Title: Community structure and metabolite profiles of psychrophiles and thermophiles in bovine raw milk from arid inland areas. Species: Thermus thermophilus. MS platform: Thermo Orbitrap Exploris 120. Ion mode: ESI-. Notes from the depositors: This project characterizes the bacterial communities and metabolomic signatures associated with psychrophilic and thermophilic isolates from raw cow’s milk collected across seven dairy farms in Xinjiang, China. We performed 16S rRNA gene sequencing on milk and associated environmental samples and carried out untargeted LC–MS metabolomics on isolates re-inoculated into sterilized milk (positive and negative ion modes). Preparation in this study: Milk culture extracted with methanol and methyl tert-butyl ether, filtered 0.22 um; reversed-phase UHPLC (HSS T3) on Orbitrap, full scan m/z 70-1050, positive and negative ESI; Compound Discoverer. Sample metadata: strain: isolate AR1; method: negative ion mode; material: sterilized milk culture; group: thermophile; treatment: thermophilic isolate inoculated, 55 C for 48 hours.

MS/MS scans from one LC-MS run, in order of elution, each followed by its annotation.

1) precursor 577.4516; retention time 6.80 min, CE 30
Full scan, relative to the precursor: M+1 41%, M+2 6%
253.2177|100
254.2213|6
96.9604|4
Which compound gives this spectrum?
Ion formula C35H61O6-; adduct and structure open. (p = 0.97)

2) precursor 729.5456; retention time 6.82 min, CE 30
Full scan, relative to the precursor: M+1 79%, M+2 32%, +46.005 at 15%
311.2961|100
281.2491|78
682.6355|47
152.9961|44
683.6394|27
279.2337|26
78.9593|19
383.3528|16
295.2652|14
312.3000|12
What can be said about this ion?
Level 3: PA 18:1_20:0 | C41H79O8P | [M-H]-.

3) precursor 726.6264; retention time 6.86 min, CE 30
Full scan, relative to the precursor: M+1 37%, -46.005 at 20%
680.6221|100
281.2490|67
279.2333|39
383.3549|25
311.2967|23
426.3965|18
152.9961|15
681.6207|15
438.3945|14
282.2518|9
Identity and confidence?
Assigned ions: 680.6221 C42H82NO5-, 281.2490 C18H33O2-, 279.2333 C18H31O2-. Ion formula C43H84NO7-; adduct and structure open. (p = 1.00)

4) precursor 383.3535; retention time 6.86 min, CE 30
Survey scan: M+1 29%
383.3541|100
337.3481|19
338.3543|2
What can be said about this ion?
Ion formula C24H47O3-; adduct and structure open. (p = 1.00)

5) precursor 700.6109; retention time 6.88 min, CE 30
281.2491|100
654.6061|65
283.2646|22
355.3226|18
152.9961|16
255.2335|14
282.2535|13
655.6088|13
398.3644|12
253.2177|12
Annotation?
Ion formula C41H82NO7-; adduct and structure open. (p = 0.99)
